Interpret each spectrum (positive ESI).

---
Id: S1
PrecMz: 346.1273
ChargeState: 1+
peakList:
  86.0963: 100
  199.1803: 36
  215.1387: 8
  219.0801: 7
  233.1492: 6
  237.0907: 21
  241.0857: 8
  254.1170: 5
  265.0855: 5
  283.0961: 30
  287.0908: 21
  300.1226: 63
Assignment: C18H20NO6+; most likely C18H19NO6 as [M+H]+. No structure assigned. Eluted at 165 s.
Assigned peaks: 86.0963: C5H12N+; 219.0801: C16H11O+; 237.0907: C16H13O2+; 241.0857: C15H13O3+; 254.1170: C16H16NO2+ (loss of C2H4O4); 265.0855: C17H13O3+ (loss of CH7NO3); 283.0961: C17H15O4+ (loss of CH5NO2); 287.0908: C16H15O5+ (loss of C2H5NO); 300.1226: C17H18NO4+ (loss of CH2O2)

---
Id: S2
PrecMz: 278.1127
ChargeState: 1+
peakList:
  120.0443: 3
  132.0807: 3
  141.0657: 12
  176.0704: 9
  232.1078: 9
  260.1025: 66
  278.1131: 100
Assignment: C13H16N3O4+; most likely C13H15N3O4 as [M+H]+. No structure assigned. Eluted at 166 s.
Assigned peaks: 120.0443: C7H6NO+; 132.0807: C9H10N+; 141.0657: C6H9N2O2+; 176.0704: C10H10NO2+; 232.1078: C12H14N3O2+ (loss of CH2O2); 260.1025: C13H14N3O3+ (loss of H2O); 278.1131: precursor

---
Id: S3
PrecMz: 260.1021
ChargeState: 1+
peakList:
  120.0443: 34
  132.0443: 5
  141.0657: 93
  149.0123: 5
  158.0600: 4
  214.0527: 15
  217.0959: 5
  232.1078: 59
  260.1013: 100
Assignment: Ion formula probably C13H14N3O3+. Eluted at 166 s.
Assigned peaks: 120.0443: C7H6NO+; 132.0443: C8H6NO+; 141.0657: C6H9N2O2+; 158.0600: C10H8NO+; 232.1078: C12H14N3O2+ (loss of CO); 260.1013: precursor

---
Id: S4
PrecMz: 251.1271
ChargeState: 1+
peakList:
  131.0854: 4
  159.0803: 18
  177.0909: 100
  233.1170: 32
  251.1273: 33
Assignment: C14H19O4+; most likely C14H18O4 as [M+H]+. No structure assigned. Eluted at 169 s.
Assigned peaks: 131.0854: C10H11+; 159.0803: C11H11O+ (loss of C3H8O3); 177.0909: C11H13O2+ (loss of C3H6O2); 233.1170: C14H17O3+ (loss of H2O); 251.1273: precursor

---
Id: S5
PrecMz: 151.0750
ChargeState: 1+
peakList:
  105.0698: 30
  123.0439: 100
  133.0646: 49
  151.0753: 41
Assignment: Composition C9H11O2+; not identified further. Eluted at 178 s.
Assigned peaks: 105.0698: C8H9+ (loss of CH2O2); 123.0439: C7H7O2+ (loss of C2H4); 133.0646: C9H9O+ (loss of H2O); 151.0753: precursor

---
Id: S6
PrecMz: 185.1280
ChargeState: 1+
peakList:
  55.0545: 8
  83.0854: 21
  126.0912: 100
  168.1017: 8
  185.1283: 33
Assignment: Composition C9H17N2O2+; not identified further. Eluted at 178 s.
Assigned peaks: 55.0545: C4H7+; 83.0854: C6H11+; 126.0912: C7H12NO+ (loss of C2H5NO); 168.1017: C9H14NO2+ (loss of NH3); 185.1283: precursor

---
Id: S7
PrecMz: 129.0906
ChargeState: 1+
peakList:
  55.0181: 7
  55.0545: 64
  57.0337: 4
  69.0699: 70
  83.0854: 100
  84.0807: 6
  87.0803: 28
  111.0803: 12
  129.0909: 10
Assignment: C7H13O2+; most likely C7H12O2 as [M+H]+. No structure assigned. Eluted at 183 s.
Assigned peaks: 55.0181: C3H3O+ (loss of C4H10O); 55.0545: C4H7+ (loss of C3H6O2); 57.0337: C3H5O+ (loss of C4H8O); 69.0699: C5H9+ (loss of C2H4O2); 83.0854: C6H11+ (loss of CH2O2); 87.0803: C5H11O+ (loss of C2H2O); 111.0803: C7H11O+ (loss of H2O); 129.0909: precursor
Chance of each structure for C7H12O2 [M+H]+: CCC1CCCC(=O)O1 0.04; 4-butan-2-yloxetan-2-one, CCC(C)C1CC(=O)O1 0.04; CC1CCC(=O)OC1C 0.04; something else 0.88

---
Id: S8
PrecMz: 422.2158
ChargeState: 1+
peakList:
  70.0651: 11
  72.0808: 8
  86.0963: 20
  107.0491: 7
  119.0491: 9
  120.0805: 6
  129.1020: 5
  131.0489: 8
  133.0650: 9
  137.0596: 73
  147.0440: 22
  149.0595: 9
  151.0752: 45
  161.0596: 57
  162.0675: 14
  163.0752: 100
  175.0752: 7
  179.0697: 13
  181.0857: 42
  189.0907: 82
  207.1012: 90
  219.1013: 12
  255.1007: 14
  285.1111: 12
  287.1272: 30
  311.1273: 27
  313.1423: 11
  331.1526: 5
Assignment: Composition C22H32NO7+; not identified further. Eluted at 184 s.
Assigned peaks: 107.0491: C7H7O+; 119.0491: C8H7O+; 131.0489: C9H7O+; 133.0650: C9H9O+; 137.0596: C8H9O2+; 147.0440: C9H7O2+; 149.0595: C9H9O2+; 151.0752: C9H11O2+; 161.0596: C10H9O2+; 162.0675: C10H10O2+•; 163.0752: C10H11O2+; 175.0752: C11H11O2+; 179.0697: C10H11O3+; 181.0857: C10H13O3+; 189.0907: C12H13O2+; 207.1012: C12H15O3+; 219.1013: C13H15O3+; 287.1272: C17H19O4+; 311.1273: C19H19O4+; 313.1423: C19H21O4+; 331.1526: C19H23O5+ (loss of C3H9NO2)

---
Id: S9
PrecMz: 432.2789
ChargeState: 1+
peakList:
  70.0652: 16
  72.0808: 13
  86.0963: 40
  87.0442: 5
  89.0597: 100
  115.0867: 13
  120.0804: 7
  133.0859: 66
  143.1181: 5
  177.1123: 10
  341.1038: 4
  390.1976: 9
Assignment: Composition C18H42NO10+; not identified further. Class: Organooxygen compounds. Eluted at 188 s.
Assigned peaks: 87.0442: C4H7O2+; 89.0597: C4H9O2+; 133.0859: C6H13O3+; 177.1123: C8H17O4+

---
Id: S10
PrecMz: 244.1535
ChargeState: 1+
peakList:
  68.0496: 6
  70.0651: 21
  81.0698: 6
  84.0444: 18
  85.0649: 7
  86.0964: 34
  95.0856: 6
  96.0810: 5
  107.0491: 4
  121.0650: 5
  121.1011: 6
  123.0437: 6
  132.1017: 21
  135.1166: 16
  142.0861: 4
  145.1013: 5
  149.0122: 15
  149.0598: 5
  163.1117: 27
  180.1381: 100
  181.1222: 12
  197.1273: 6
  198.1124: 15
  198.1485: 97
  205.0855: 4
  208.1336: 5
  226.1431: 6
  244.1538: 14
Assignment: Composition C12H22NO4+; not identified further. Eluted at 192 s.
Assigned peaks: 68.0496: C4H6N+; 70.0651: C4H8N+; 81.0698: C6H9+; 84.0444: C4H6NO+; 85.0649: C5H9O+; 86.0964: C5H12N+; 95.0856: C7H11+; 96.0810: C6H10N+; 107.0491: C7H7O+; 121.0650: C8H9O+; 121.1011: C9H13+; 123.0437: C7H7O2+; 132.1017: C6H14NO2+; 135.1166: C10H15+; 142.0861: C7H12NO2+; 145.1013: C11H13+ (loss of CH9NO4); 149.0598: C9H9O2+ (loss of C3H13NO2); 163.1117: C11H15O+ (loss of CH7NO3); 180.1381: C11H18NO+ (loss of CH2O2 + H2O); 181.1222: C11H17O2+ (loss of CH5NO2); 198.1124: C10H16NO3+ (loss of C2H6O); 198.1485: C11H20NO2+ (loss of CH2O2); 208.1336: C12H18NO2+ (loss of 2 H2O); 226.1431: C12H20NO3+ (loss of H2O); 244.1538: precursor

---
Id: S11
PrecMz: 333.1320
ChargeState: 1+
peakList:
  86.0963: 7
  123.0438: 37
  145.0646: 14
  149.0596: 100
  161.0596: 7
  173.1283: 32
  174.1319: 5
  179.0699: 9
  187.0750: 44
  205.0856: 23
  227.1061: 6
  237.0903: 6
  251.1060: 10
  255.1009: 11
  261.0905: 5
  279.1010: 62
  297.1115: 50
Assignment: Composition C18H21O6+; not identified further. Eluted at 192 s.
Assigned peaks: 123.0438: C7H7O2+; 145.0646: C10H9O+; 149.0596: C9H9O2+; 161.0596: C10H9O2+; 179.0699: C10H11O3+; 187.0750: C12H11O2+; 205.0856: C12H13O3+; 227.1061: C15H15O2+; 237.0903: C16H13O2+ (loss of C2H8O4); 251.1060: C17H15O2+ (loss of CH6O4); 255.1009: C16H15O3+ (loss of C2H6O3); 261.0905: C18H13O2+ (loss of H8O4); 279.1010: C18H15O3+ (loss of 3 H2O); 297.1115: C18H17O4+ (loss of 2 H2O)

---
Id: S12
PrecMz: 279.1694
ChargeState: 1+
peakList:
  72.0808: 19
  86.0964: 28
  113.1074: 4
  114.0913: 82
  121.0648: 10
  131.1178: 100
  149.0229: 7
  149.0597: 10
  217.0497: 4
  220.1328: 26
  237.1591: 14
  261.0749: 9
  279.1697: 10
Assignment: C15H23N2O3+; most likely C15H22N2O3 as [M+H]+. No structure assigned. Eluted at 195 s.
Assigned peaks: 72.0808: C4H10N+; 86.0964: C5H12N+; 113.1074: C6H13N2+; 114.0913: C6H12NO+; 121.0648: C8H9O+; 131.1178: C6H15N2O+; 149.0229: C8H5O3+; 149.0597: C9H9O2+; 220.1328: C13H18NO2+ (loss of C2H5NO); 237.1591: C13H21N2O2+ (loss of C2H2O); 279.1697: precursor
Chance of each structure for C15H22N2O3 [M+H]+: CC(=O)NCCCCNC(=O)CCc1ccccc1O (in silico) 0.13; CC(=O)NCCCCNC(=O)CCc1ccc(O)cc1 (in silico) 0.03; something else 0.84

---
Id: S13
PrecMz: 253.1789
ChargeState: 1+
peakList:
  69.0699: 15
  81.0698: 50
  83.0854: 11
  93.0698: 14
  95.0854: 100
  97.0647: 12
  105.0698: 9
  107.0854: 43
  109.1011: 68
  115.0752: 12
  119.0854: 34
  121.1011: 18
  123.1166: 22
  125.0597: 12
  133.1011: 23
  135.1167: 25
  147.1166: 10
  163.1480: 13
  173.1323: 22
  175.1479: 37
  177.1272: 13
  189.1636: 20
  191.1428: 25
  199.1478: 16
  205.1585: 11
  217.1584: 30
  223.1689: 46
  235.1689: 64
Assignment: C15H25O3+; most likely C15H24O3 as [M+H]+. No structure assigned. Eluted at 195 s.
Assigned peaks: 69.0699: C5H9+; 81.0698: C6H9+; 83.0854: C6H11+; 93.0698: C7H9+; 95.0854: C7H11+; 97.0647: C6H9O+; 105.0698: C8H9+; 107.0854: C8H11+; 109.1011: C8H13+; 115.0752: C6H11O2+; 119.0854: C9H11+; 121.1011: C9H13+; 123.1166: C9H15+; 125.0597: C7H9O2+; 133.1011: C10H13+; 135.1167: C10H15+; 147.1166: C11H15+; 163.1480: C12H19+ (loss of C3H6O3); 173.1323: C13H17+ (loss of C2H8O3); 175.1479: C13H19+ (loss of C2H6O3); 177.1272: C12H17O+ (loss of C3H8O2); 189.1636: C14H21+ (loss of CH2O2 + H2O); 191.1428: C13H19O+ (loss of C2H6O2); 199.1478: C15H19+ (loss of 3 H2O); 205.1585: C14H21O+ (loss of CH4O2); 217.1584: C15H21O+ (loss of 2 H2O); 223.1689: C14H23O2+ (loss of CH2O); 235.1689: C15H23O2+ (loss of H2O)

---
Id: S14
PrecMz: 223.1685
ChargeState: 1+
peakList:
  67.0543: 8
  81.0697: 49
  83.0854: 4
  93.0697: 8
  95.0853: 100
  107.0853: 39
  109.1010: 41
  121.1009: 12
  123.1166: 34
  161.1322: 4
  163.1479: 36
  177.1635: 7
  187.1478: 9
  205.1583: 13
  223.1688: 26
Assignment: Composition C14H23O2+; not identified further. Eluted at 195 s.
Assigned peaks: 67.0543: C5H7+; 81.0697: C6H9+; 83.0854: C6H11+; 93.0697: C7H9+; 95.0853: C7H11+; 107.0853: C8H11+; 109.1010: C8H13+; 121.1009: C9H13+; 123.1166: C9H15+; 161.1322: C12H17+ (loss of C2H6O2); 163.1479: C12H19+ (loss of C2H4O2); 177.1635: C13H21+ (loss of CH2O2); 187.1478: C14H19+ (loss of 2 H2O); 205.1583: C14H21O+ (loss of H2O); 223.1688: precursor

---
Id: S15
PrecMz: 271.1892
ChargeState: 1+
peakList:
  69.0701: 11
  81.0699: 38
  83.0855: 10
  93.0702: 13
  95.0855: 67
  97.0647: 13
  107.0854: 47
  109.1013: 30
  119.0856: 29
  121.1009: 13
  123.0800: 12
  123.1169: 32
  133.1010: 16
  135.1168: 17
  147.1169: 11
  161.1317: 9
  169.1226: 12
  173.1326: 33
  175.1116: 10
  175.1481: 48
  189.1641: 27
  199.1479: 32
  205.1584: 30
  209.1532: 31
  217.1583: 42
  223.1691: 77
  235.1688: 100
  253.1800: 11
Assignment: C15H27O4+; most likely C15H26O4 as [M+H]+. No structure assigned. Eluted at 196 s.
Assigned peaks: 69.0701: C5H9+; 81.0699: C6H9+; 83.0855: C6H11+; 93.0702: C7H9+; 95.0855: C7H11+; 97.0647: C6H9O+; 107.0854: C8H11+; 109.1013: C8H13+; 119.0856: C9H11+; 121.1009: C9H13+; 123.0800: C8H11O+; 123.1169: C9H15+; 133.1010: C10H13+; 135.1168: C10H15+; 147.1169: C11H15+; 161.1317: C12H17+; 169.1226: C10H17O2+; 173.1326: C13H17+ (loss of C2H10O4); 175.1116: C12H15O+ (loss of C3H12O3); 175.1481: C13H19+ (loss of C2H8O4); 189.1641: C14H21+ (loss of CH6O4); 199.1479: C15H19+ (loss of H8O4); 205.1584: C14H21O+ (loss of CH6O3); 209.1532: C13H21O2+ (loss of C2H6O2); 217.1583: C15H21O+ (loss of 3 H2O); 223.1691: C14H23O2+ (loss of CH4O2); 235.1688: C15H23O2+ (loss of 2 H2O); 253.1800: C15H25O3+ (loss of H2O)
Chance of each structure for C15H26O4 [M+H]+: CC1CCC2C(C)(C)CC(C)(CO)C2(O)C1C(=O)O 0.05; CC1(CO)C(O)CCC2(C)C1CCCC21OCCO1 0.05; something else 0.90

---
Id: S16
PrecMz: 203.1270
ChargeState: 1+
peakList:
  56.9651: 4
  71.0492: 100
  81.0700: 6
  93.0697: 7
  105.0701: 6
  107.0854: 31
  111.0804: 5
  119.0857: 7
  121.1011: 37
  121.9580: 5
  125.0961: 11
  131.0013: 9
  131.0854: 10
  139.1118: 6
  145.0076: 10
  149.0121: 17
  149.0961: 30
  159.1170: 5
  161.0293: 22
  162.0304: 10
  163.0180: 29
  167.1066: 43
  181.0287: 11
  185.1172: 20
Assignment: Composition C10H19O4+; not identified further. Eluted at 197 s.
Assigned peaks: 71.0492: C4H7O+; 81.0700: C6H9+; 93.0697: C7H9+; 105.0701: C8H9+ (loss of C2H10O4); 107.0854: C8H11+ (loss of C2H8O4); 111.0804: C7H11O+ (loss of C3H8O3); 119.0857: C9H11+ (loss of CH8O4); 121.1011: C9H13+ (loss of CH6O4); 125.0961: C8H13O+ (loss of C2H6O3); 131.0854: C10H11+ (loss of H8O4); 139.1118: C9H15O+ (loss of CH2O2 + H2O); 149.0961: C10H13O+ (loss of 3 H2O); 167.1066: C10H15O2+ (loss of 2 H2O); 185.1172: C10H17O3+ (loss of H2O)

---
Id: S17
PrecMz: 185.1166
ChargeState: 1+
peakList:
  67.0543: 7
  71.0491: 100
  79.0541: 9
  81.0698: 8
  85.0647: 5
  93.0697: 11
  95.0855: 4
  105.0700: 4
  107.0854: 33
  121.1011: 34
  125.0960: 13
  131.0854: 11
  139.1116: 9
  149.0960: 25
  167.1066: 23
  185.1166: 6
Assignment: Composition C10H17O3+; not identified further. Co-elutes with S16, which gives this ion as a fragment: possibly formed in the source. Eluted at 197 s.
Assigned peaks: 67.0543: C5H7+; 71.0491: C4H7O+; 79.0541: C6H7+; 81.0698: C6H9+; 85.0647: C5H9O+; 93.0697: C7H9+ (loss of C3H8O3); 95.0855: C7H11+ (loss of C3H6O3); 105.0700: C8H9+ (loss of C2H8O3); 107.0854: C8H11+ (loss of C2H6O3); 121.1011: C9H13+ (loss of CH2O2 + H2O); 125.0960: C8H13O+ (loss of C2H4O2); 131.0854: C10H11+ (loss of 3 H2O); 139.1116: C9H15O+ (loss of CH2O2); 149.0960: C10H13O+ (loss of 2 H2O); 167.1066: C10H15O2+ (loss of H2O); 185.1166: precursor

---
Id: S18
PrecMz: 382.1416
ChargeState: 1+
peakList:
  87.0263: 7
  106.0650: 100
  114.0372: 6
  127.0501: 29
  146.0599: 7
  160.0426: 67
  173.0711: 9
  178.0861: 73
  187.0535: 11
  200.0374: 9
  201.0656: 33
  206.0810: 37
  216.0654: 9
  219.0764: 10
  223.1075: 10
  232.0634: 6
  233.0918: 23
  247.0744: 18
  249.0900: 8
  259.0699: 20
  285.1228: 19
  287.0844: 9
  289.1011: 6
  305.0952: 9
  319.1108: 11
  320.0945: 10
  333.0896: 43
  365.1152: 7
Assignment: C17H24N3O5S+; most likely C17H23N3O5S as [M+H]+. No structure assigned. Eluted at 197 s.
Assigned peaks: 87.0263: C4H7S+; 106.0650: C7H8N+; 114.0372: C5H8NS+; 127.0501: C5H7N2O2+; 146.0599: C9H8NO+; 160.0426: C6H10NO2S+; 173.0711: C10H9N2O+; 178.0861: C10H12NO2+; 200.0374: C8H10NO3S+; 201.0656: C11H9N2O2+; 206.0810: C11H12NO3+; 219.0764: C11H11N2O3+; 223.1075: C11H15N2O3+; 232.0634: C9H14NO4S+; 233.0918: C12H13N2O3+; 247.0744: C9H15N2O4S+; 249.0900: C9H17N2O4S+; 285.1228: C16H17N2O3+ (loss of CH7NO2S); 287.0844: C15H15N2O2S+ (loss of C2H9NO3); 289.1011: C15H17N2O2S+ (loss of C2H7NO3); 305.0952: C15H17N2O3S+ (loss of C2H7NO2); 319.1108: C16H19N2O3S+ (loss of CH5NO2); 320.0945: C16H18NO4S+ (loss of CH6N2O); 333.0896: C16H17N2O4S+ (loss of CH7NO); 365.1152: C17H21N2O5S+ (loss of NH3)
Chance of each structure for C17H23N3O5S [M+H]+: COC(=O)C(NC(=O)C(N)c1ccccc1)C1NC(C(=O)O)C(C)(C)S1 (in silico) 0.14; something else 0.86

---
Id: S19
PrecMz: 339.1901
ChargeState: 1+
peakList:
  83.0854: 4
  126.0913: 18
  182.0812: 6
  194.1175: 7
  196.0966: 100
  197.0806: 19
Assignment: Level 4: C17H26N2O5 | [M+H]+. Eluted at 198 s.
Assigned peaks: 83.0854: C6H11+; 126.0913: C7H12NO+; 182.0812: C9H12NO3+; 194.1175: C11H16NO2+; 196.0966: C10H14NO3+; 197.0806: C10H13O4+

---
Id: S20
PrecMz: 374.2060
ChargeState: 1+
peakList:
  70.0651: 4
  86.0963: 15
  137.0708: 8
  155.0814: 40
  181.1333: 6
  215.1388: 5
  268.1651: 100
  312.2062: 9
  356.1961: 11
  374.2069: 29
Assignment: Ion formula probably C20H28N3O4+. Another ion of the same compound would help confirm this. Eluted at 198 s.
Assigned peaks: 70.0651: C4H8N+; 86.0963: C5H12N+; 137.0708: C7H9N2O+; 155.0814: C7H11N2O2+; 181.1333: C10H17N2O+; 215.1388: C10H19N2O3+; 268.1651: C13H22N3O3+; 312.2062: C19H26N3O+ (loss of CH2O3); 356.1961: C20H26N3O3+ (loss of H2O); 374.2069: precursor

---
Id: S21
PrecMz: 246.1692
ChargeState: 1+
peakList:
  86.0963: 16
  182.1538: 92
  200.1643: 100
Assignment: Composition C12H24NO4+; not identified further. Eluted at 199 s.
Assigned peaks: 86.0963: C5H12N+; 182.1538: C11H20NO+ (loss of CH2O2 + H2O); 200.1643: C11H22NO2+ (loss of CH2O2)

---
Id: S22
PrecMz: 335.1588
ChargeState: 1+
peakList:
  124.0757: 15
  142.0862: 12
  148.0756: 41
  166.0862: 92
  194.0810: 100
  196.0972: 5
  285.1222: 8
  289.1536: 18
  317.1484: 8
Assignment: Composition C17H23N2O5+; not identified further. Eluted at 201 s.
Assigned peaks: 124.0757: C7H10NO+; 142.0862: C7H12NO2+; 148.0756: C9H10NO+; 166.0862: C9H12NO2+; 194.0810: C10H12NO3+; 196.0972: C10H14NO3+; 285.1222: C16H17N2O3+ (loss of CH6O2); 289.1536: C16H21N2O3+ (loss of CH2O2); 317.1484: C17H21N2O4+ (loss of H2O)

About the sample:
Organism: Mandrillus sphinx
MS platform: Q Exactive
Preparation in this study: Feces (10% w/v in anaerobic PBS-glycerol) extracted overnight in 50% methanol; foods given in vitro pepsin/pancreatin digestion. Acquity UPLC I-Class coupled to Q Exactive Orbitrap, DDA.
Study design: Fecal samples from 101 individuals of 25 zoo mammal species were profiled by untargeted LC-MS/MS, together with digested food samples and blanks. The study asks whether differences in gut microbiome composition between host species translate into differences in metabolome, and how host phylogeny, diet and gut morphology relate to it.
Extract: 50% methanol
Material: feces
Method: LC-MS/MS, Q Exactive, DDA
Project: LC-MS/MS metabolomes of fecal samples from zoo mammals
